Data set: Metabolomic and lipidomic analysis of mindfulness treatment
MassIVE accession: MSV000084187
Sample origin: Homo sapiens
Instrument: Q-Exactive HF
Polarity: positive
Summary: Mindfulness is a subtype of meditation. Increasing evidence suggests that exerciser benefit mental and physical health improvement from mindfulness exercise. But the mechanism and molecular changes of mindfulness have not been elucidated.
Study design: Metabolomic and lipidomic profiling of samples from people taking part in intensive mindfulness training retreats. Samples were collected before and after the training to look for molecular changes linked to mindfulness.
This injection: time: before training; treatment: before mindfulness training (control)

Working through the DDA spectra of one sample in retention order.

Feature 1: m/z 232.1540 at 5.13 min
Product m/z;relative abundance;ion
232.1543;0.330;C11H22NO4+ precursor
173.0808;0.137;C8H13O4+ (C3H9N lost)
144.1018;0.025;
85.0290;1.000;C4H5O2+ (C7H17NO2 lost)
60.0815;0.094;C3H10N+ (C8H12O4 lost)
Assignment: Lipid: CAR 4:0 (C11H21NO4, [M+H]+).

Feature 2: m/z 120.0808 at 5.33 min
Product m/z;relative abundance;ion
120.0810;1.000;C8H10N+ precursor
118.0655;0.012;
103.0546;0.561;C8H7+ (NH3 lost)
95.0499;0.016;
93.0704;0.115;C7H9+ (HCN lost)
91.0548;0.048;C7H7+ benzyl/tropylium
Assignment: Putatively Phenylethanolamine (C8H11NO, [M+H-H2O]+): NCC(O)c1ccccc1

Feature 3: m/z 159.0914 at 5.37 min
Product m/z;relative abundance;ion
159.0916;1.000;C10H11N2+ precursor
142.0652;0.101;C10H8N+ (NH3 lost)
134.9965;0.021;
132.0808;0.734;C9H10N+ (HCN lost)
130.0652;0.146;C9H8N+ (CH3N lost)
117.0574;0.036;
116.9862;0.035;
115.0545;0.034;C9H7+ (CH4N2 lost)
98.9756;0.028;
Assignment: C10H11N2+; most likely C10H10N2 as [M+H]+. No structure assigned.
Ranked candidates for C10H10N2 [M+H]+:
1,2,3,4-tetrahydropyrrolo[2,3-b]indole, c1ccc2c3c([nH]c2c1)NCC3: 15%
not listed: 85%

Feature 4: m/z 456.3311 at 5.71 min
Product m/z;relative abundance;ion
456.3321;1.000;C25H46NO6+ precursor
415.2040;0.035;
277.2152;0.066;
135.1172;0.060;C10H15+
121.1013;0.123;C9H13+
118.9819;0.031;
107.0853;0.032;C8H11+
85.0290;0.578;C4H5O2+
67.0958;0.031;
60.0816;0.152;C3H10N+
Assignment: Level 3: CAR 18:2;O2 | C25H45NO6 | [M+H]+.

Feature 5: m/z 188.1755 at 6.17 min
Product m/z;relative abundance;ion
188.1757;1.000;C9H22N3O+ precursor
171.1492;0.833;C9H19N2O+ (NH3 lost)
146.0598;0.219;
131.1183;0.091;C6H15N2O+ from *NCCCCN=C(C)O
118.0659;0.051;
114.0917;0.466;C6H12NO+ from *CCCCN=C(C)O
112.1127;0.171;C7H14N+ (C2H8N2O lost)
84.0814;0.044;C5H10N+ (C4H12N2O lost)
72.0814;0.161;C4H10N+ (C5H12N2O lost)
58.0659;0.153;C3H8N+ (C6H14N2O lost)
Assignment: C9H21N3O, seen as [M+H]+. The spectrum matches N8-Acetylspermidine, C(CCN)NCCCCN=C(C)O (MSI level 2).

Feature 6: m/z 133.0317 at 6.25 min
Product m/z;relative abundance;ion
133.0318;0.287;C5H9O2S+ precursor
105.0005;0.026;
87.0268;1.000;C4H7S+ (CH2O2 lost)
85.0289;0.102;C4H5O2+ (CH4S lost)
85.0113;0.093;C4H5S+ (CH4O2 lost)
77.0063;0.046;C2H5OS+ (C3H4O lost)
75.0268;0.023;
74.9903;0.052;C2H3OS+ (C3H6O lost)
61.0114;0.510;C2H5S+ (C3H4O2 lost)
58.9956;0.080;C2H3S+ (C3H6O2 lost)
Assignment: The ion is C5H9O2S+. Class: Lactones.

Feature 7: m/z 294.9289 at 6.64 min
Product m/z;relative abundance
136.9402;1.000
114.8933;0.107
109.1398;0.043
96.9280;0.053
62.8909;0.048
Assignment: Unknown.

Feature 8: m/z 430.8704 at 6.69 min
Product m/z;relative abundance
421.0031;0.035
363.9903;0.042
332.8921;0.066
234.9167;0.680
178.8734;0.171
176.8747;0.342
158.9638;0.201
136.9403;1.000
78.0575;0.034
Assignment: Unassigned.

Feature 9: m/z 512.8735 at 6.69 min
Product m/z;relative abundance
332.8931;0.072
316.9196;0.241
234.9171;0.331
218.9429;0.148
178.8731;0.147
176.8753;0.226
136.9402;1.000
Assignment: Unassigned.

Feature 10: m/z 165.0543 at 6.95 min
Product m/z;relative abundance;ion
165.0531;0.061;
147.0440;0.195;C9H7O2+ (H2O lost)
142.0349;0.472;
124.0244;0.075;
123.0442;1.000;C7H7O2+ (C2H2O lost)
119.0493;0.444;C8H7O+ (CH2O2 lost)
119.0191;0.385;
101.0088;0.127;
95.0496;0.346;C6H7O+ (C3H2O2 lost)
91.0547;0.084;C7H7+ (C2H2O3 lost)
Assignment: The ion is C9H9O3+.

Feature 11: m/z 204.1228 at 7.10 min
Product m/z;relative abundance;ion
204.1229;0.323;C9H18NO4+ precursor
145.0495;0.113;C6H9O4+ (C3H9N lost)
144.1020;0.033;
85.0290;1.000;C4H5O2+ (C5H13NO2 lost)
60.0815;0.135;C3H10N+ (C6H8O4 lost)
Assignment: The ion is C9H18NO4+.

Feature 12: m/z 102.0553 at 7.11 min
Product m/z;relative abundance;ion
102.0553;1.000;C4H8NO2+ precursor
85.0284;0.066;C4H5O2+ (NH3 lost)
84.0449;0.049;C4H6NO+ (H2O lost)
74.0607;0.063;C3H8NO+ (CO lost)
60.0451;0.735;C2H6NO+ (C2H2O lost)
56.0503;0.184;C3H6N+ (CH2O2 lost)
Assignment: The ion is C4H8NO2+.

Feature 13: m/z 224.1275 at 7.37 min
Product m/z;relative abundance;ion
224.1278;1.000;C12H18NO3+ precursor
165.1377;0.016;
165.0546;0.434;C9H9O3+ (C3H9N lost)
121.0650;0.232;C8H9O+ (C4H9NO2 lost)
119.0490;0.031;C8H7O+ (C4H11NO2 lost)
93.0703;0.433;C7H9+ (C5H9NO3 lost)
91.0546;0.038;C7H7+ (C5H11NO3 lost)
79.0548;0.119;C6H7+ (C6H11NO3 lost)
60.0814;0.070;C3H10N+ (C9H8O3 lost)
58.0658;0.106;C3H8N+ (C9H10O3 lost)
Assignment: The ion is C12H18NO3+.
Ranked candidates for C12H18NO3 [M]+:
tyrosine betaine, C[N+](C)(C)C(Cc1ccc(O)cc1)C(=O)O: 10%
C[N+](C)(C)CC(OC(=O)O)c1ccccc1 (in silico): 5%
not listed: 85%

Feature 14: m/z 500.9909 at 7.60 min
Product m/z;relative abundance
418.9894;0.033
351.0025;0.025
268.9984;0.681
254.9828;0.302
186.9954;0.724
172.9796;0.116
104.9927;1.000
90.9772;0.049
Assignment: Unknown.

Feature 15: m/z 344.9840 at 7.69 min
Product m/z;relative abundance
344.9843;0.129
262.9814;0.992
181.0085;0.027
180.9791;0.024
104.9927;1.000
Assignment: Unassigned.

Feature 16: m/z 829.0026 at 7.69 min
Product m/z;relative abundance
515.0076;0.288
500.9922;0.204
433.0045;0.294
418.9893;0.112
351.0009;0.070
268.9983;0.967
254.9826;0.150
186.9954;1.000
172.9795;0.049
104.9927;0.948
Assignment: Unassigned.

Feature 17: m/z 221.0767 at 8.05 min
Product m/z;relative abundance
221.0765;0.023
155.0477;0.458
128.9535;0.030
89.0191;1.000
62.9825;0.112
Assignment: No confident match or formula.

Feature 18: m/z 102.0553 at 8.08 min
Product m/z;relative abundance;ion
102.0553;1.000;C4H8NO2+ precursor
84.0814;0.042;
74.0605;0.082;C3H8NO+ (CO lost)
60.0451;0.949;C2H6NO+ (C2H2O lost)
57.0457;0.044;
56.0501;0.274;C3H6N+ (CH2O2 lost)
Assignment: The ion is C4H8NO2+.

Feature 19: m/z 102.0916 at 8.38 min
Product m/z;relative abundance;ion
102.0918;1.000;C5H12NO+ precursor
84.0449;0.041;
74.0609;0.033;C3H8NO+ (C2H4 lost)
60.0452;0.383;C2H6NO+ (C3H6 lost)
59.0737;0.342;
58.0659;0.446;C3H8N+ (C2H4O lost)
56.0502;0.565;C3H6N+ (C2H6O lost)
Assignment: The ion is C5H12NO+. Possibly formed in the source.

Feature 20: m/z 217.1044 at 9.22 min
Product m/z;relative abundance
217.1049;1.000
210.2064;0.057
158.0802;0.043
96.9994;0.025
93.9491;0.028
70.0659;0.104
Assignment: No confident match or formula.

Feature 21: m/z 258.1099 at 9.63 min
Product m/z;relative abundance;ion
258.1098;0.200;C8H21NO6P+ precursor
184.0729;0.102;
124.9999;0.123;C2H6O4P+ (C6H15NO2 lost)
104.1074;1.000;C5H14NO+ (C3H7O5P lost)
86.0970;0.101;C5H12N+ (C3H9O6P lost)
60.0814;0.037;C3H10N+ (C5H11O6P lost)
58.0659;0.030;
Assignment: [M]+, C8H21NO6P, O=P(O)(OCC[N+](C)(C)C)OCC(O)CO, Glycero-3-phosphocholine [level 2]

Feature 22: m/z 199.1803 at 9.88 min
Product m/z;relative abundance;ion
199.1806;0.300;C11H23N2O+ precursor
181.1332;0.082;
181.0968;0.306;
163.0867;0.566;
151.0865;0.081;
135.0912;0.119;
121.0759;0.266;
116.9711;0.059;
100.0762;0.403;C5H10NO+ (C6H13N lost)
74.0971;1.000;C4H12N+ (C7H11NO lost)
Assignment: C11H23N2O+; most likely C11H22N2O as [M+H]+. No structure assigned. Class: Organic carbonic acids and derivatives.
Ranked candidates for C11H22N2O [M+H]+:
3-cyclohexyl-1,1-diethylurea, CCN(CC)C(=O)NC1CCCCC1: 8%
3-(cyclopentylmethyl)-1,1-diethylurea, CCN(CC)C(=O)NCC1CCCC1: 5%
not listed: 87%

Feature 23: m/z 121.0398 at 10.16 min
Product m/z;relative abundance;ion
121.0398;1.000;C6H5N2O+ precursor
93.0452;0.825;C5H5N2+ (CO lost)
87.9156;0.020;
66.0345;0.049;C4H4N+ (C2HNO lost)
Assignment: C6H5N2O+; most likely C6H4N2O as [M+H]+. No structure assigned.

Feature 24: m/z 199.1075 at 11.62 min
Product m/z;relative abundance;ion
199.1083;0.478;C9H15N2O3+ precursor
181.1320;0.073;
181.0976;0.307;C9H13N2O2+ (H2O lost)
163.0865;0.612;C9H11N2O+ (2 H2O lost)
135.0918;0.243;C8H11N2+ (CH2O2 + H2O lost)
121.0762;0.252;C7H9N2+ (C2H6O3 lost)
109.0759;0.062;C6H9N2+ (C3H6O3 lost)
100.0759;0.308;C5H10NO+ (C4H5NO2 lost)
85.1056;0.053;
74.0970;1.000;C4H12N+ (C5H3NO3 lost)
Assignment: C9H15N2O3+; most likely C9H14N2O3 as [M+H]+. No structure assigned.
Ranked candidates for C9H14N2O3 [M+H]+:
2-Methyl-3-(2',3',4'-trihydroxybutyl)pyrazine, Cc1nccnc1CC(O)C(O)CO: 34%
4-(6-methylpyrazin-2-yl)butane-1,2,3-triol, Cc1cncc(CC(O)C(O)CO)n1: 9%
not listed: 57%

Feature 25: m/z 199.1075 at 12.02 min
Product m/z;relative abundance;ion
199.1080;0.482;C9H15N2O3+ precursor
181.0969;0.296;C9H13N2O2+ (H2O lost)
163.0862;0.478;C9H11N2O+ (2 H2O lost)
137.0700;0.062;
135.0918;0.306;C8H11N2+ (CH2O2 + H2O lost)
133.0763;0.051;C8H9N2+ (CH6O3 lost)
121.0760;0.265;C7H9N2+ (C2H6O3 lost)
100.0759;0.271;C5H10NO+ (C4H5NO2 lost)
78.9522;0.056;
74.0971;1.000;C4H12N+ (C5H3NO3 lost)
Assignment: C9H15N2O3+; most likely C9H14N2O3 as [M+H]+. No structure assigned.
Ranked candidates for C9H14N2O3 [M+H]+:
2-Methyl-3-(2',3',4'-trihydroxybutyl)pyrazine, Cc1nccnc1CC(O)C(O)CO: 34%
4-(6-methylpyrazin-2-yl)butane-1,2,3-triol, Cc1cncc(CC(O)C(O)CO)n1: 9%
not listed: 57%

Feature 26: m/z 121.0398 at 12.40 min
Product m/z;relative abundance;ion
121.0397;1.000;C6H5N2O+ precursor
93.0452;0.760;C5H5N2+ (CO lost)
66.0345;0.089;C4H4N+ (C2HNO lost)
51.9076;0.025;
Assignment: C6H5N2O+; most likely C6H4N2O as [M+H]+. No structure assigned.

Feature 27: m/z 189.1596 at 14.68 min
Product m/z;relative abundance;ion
189.1596;0.322;C9H21N2O2+ precursor
172.1078;0.105;
144.1132;0.370;
130.0864;0.653;C6H12NO2+ (C3H9N lost)
126.1024;0.049;
84.0813;1.000;C5H10N+ (C4H11NO2 lost)
60.0815;0.257;C3H10N+ (C6H11NO2 lost)
60.0564;0.025;
Assignment: The ion is C9H21N2O2+.

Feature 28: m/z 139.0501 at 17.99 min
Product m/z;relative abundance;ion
139.0503;0.396;C6H7N2O2+ precursor
124.0998;0.101;
121.0762;0.277;
121.0398;1.000;C6H5N2O+ (H2O lost)
111.0555;0.095;C5H7N2O+ (CO lost)
110.0841;0.089;
97.0768;0.402;
95.0604;0.092;C5H7N2+ (CO2 lost)
83.0607;0.069;C4H7N2+ (C2O2 lost)
70.0657;0.091;
Assignment: C6H7N2O2+; most likely C6H6N2O2 as [M+H]+. No structure assigned.
Ranked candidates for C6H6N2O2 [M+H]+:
2-aminonicotinic acid, Nc1ncccc1C(=O)O: 42%
Urocanic acid, O=C(O)C=Cc1cnc[nH]1: 12%
not listed: 46%
